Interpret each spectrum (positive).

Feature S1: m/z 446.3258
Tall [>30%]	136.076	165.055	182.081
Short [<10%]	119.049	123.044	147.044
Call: Composition C27H44NO4+; not identified further. Class: Carboxylic acids and derivatives. (p = 1.00). RT 7.6 min.
Assigned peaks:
119.049: C8H7O+
123.044: C7H7O2+
136.076: C8H10NO+
147.044: C9H7O2+
165.055: C9H9O3+
182.081: C9H12NO3+

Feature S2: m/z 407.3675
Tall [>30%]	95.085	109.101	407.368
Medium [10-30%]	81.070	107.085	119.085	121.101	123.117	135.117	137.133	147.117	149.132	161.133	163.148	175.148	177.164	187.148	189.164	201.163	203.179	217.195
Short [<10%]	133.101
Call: Composition C30H47+; not identified further. (p = 0.97). RT 7.8 min.
Assigned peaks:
81.070: C6H9+
95.085: C7H11+
107.085: C8H11+
109.101: C8H13+
119.085: C9H11+
123.117: C9H15+
133.101: C10H13+
135.117: C10H15+
137.133: C10H17+
147.117: C11H15+
149.132: C11H17+
161.133: C12H17+
163.148: C12H19+
175.148: C13H19+
177.164: C13H21+
187.148: C14H19+
189.164: C14H21+
201.163: C15H21+
203.179: C15H23+
217.195: C16H25+
407.368: C30H47+ (precursor)

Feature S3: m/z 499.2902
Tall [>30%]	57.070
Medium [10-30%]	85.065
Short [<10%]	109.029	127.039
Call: Composition C26H43O9+; not identified further. Class: Carboxylic acids and derivatives. (p = 0.90). RT 7.9 min.
Assigned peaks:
57.070: C4H9+
85.065: C5H9O+
109.029: C6H5O2+
127.039: C6H7O3+

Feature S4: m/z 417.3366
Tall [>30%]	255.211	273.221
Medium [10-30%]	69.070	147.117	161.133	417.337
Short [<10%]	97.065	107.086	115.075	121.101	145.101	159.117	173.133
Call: C27H44O3, seen as [M+H]+. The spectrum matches Tigogenin, C12CCC3(C)C(CC4OC5(CCC(C)CO5)C(C)C43)C1CCC1CC(O)CCC12C (MSI level 2). (Prenol lipids). RT 8.0 min.
Assigned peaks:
69.070: C5H9+
97.065: C6H9O+
115.075: C6H11O2+
145.101: C11H13+
147.117: C11H15+
159.117: C12H15+
161.133: C12H17+
173.133: C13H17+
255.211: C19H27+
273.221: C19H29O+
417.337: C27H45O3+ (precursor)

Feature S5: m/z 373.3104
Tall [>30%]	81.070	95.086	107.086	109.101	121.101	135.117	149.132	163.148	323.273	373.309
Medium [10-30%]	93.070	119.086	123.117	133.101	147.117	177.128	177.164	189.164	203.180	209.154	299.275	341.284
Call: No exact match. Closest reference: Lithocholic acid, CC(CCC(=O)O)C1CCC2C3CCC4CC(O)CCC4(C)C3CCC12C ([M+H-H2O]+ 359.2945), shifted by +14.0157 (+CH2). Ion formula C25H41O2+. Likely change: one more CH2 (methylated form or homolog). Treat the relationship as a lead only. RT 8.0 min.
Assigned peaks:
81.070: C6H9+
93.070: C7H9+
95.086: C7H11+
107.086: C8H11+
109.101: C8H13+
119.086: C9H11+
123.117: C9H15+
133.101: C10H13+
135.117: C10H15+
147.117: C11H15+
149.132: C11H17+
163.148: C12H19+
177.128: C12H17O+
177.164: C13H21+
189.164: C14H21+
203.180: C15H23+
209.154: C13H21O2+
323.273: C24H35+
341.284: C24H37O+
373.309: C25H41O2+ (precursor)

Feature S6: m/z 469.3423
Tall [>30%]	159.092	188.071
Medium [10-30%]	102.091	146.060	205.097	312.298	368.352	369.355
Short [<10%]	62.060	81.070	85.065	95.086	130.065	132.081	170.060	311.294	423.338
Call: Likely formula C29H44N2O3 ([M+H]+, ion C29H45N2O3+). Class: Carboxylic acids and derivatives. (p = 0.94). RT 8.1 min.
Assigned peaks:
62.060: C2H8NO+
81.070: C6H9+
102.091: C5H12NO+
130.065: C9H8N+
146.060: C9H8NO+
159.092: C10H11N2+
170.060: C11H8NO+
188.071: C11H10NO2+
205.097: C11H13N2O2+
311.294: C20H39O2+

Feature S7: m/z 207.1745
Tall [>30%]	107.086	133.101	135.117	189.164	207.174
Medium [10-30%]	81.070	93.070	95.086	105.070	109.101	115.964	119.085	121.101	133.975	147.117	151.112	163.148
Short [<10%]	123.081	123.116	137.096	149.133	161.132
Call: Composition C14H23O+; not identified further. (p = 1.00). RT 8.2 min.
Assigned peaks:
81.070: C6H9+
93.070: C7H9+
95.086: C7H11+
105.070: C8H9+
107.086: C8H11+
109.101: C8H13+
119.085: C9H11+
123.081: C8H11O+
123.116: C9H15+
133.101: C10H13+
135.117: C10H15+
137.096: C9H13O+
147.117: C11H15+
149.133: C11H17+
151.112: C10H15O+
161.132: C12H17+
163.148: C12H19+
189.164: C14H21+
207.174: C14H23O+ (precursor)

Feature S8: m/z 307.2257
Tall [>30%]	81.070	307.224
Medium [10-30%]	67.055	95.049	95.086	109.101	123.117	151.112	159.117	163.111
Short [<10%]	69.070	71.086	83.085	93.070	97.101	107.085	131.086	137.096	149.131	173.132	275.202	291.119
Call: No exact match. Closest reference: FA 18:3 methyl ester ([M+H]+ 293.2475), shifted by +13.9793 (+O -H2). That gives C19H30O3 ([M+H]+). Treat the relationship as a lead only. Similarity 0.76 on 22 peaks. RT 8.2 min.
Assigned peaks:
67.055: C5H7+
69.070: C5H9+
71.086: C5H11+
81.070: C6H9+
83.085: C6H11+
93.070: C7H9+
95.049: C6H7O+
95.086: C7H11+
97.101: C7H13+
107.085: C8H11+
109.101: C8H13+
123.117: C9H15+
131.086: C10H11+
137.096: C9H13O+
151.112: C10H15O+
159.117: C12H15+
163.111: C11H15O+
173.132: C13H17+
307.224: C19H31O3+ (precursor)

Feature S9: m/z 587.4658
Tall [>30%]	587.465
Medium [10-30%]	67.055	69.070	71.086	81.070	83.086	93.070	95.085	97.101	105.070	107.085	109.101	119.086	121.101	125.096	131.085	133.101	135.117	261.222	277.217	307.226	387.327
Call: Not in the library, but it fragments like DG 36:6 offset by -26.0157 = -C2H2. Formula C37H62O5, [M+H]+. Most simply C2H2 fewer, position undetermined. The formula is firmer than the structure. RT 8.3 min.
Assigned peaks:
67.055: C5H7+
69.070: C5H9+
71.086: C5H11+
81.070: C6H9+
83.086: C6H11+
93.070: C7H9+
95.085: C7H11+
97.101: C7H13+
105.070: C8H9+
107.085: C8H11+
109.101: C8H13+
119.086: C9H11+
131.085: C10H11+
133.101: C10H13+
135.117: C10H15+
261.222: C18H29O+
587.465: C37H63O5+ (precursor)

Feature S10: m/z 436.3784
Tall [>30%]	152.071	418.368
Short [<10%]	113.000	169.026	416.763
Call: Composition C27H50NO3+; not identified further. (p = 0.96). RT 8.4 min.
Assigned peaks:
152.071: C8H10NO2+
418.368: C27H48NO2+

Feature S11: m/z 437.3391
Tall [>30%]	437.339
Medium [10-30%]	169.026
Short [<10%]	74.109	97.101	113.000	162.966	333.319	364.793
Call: Composition C28H46NaO2+; not identified further. Another ion of the same compound would help confirm this. (p = 0.95). RT 8.7 min.
Assigned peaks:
97.101: C7H13+
169.026: C9H6NaO2+
437.339: C28H46NaO2+ (precursor)

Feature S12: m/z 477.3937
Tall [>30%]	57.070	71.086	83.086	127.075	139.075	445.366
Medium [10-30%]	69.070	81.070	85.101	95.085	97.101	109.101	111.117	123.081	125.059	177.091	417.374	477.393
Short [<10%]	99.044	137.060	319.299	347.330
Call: Composition C30H53O4+; not identified further. (p = 0.98). RT 9.0 min.
Assigned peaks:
57.070: C4H9+
69.070: C5H9+
71.086: C5H11+
81.070: C6H9+
83.086: C6H11+
85.101: C6H13+
95.085: C7H11+
97.101: C7H13+
99.044: C5H7O2+
109.101: C8H13+
111.117: C8H15+
123.081: C8H11O+
125.059: C7H9O2+
127.075: C7H11O2+
137.060: C8H9O2+
139.075: C8H11O2+
177.091: C11H13O2+
319.299: C22H39O+
347.330: C24H43O+
417.374: C28H49O2+
445.366: C29H49O3+
477.393: C30H53O4+ (precursor)

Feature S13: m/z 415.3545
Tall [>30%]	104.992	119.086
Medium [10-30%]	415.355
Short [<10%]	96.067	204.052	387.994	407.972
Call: Composition C26H48NaO2+; not identified further. Another ion of the same compound would help confirm this. (p = 0.95). RT 9.2 min.
Assigned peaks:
119.086: C9H11+
415.355: C26H48NaO2+ (precursor)

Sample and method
Source given for the study: environmental samples
Instrument: Q Exactive
Method: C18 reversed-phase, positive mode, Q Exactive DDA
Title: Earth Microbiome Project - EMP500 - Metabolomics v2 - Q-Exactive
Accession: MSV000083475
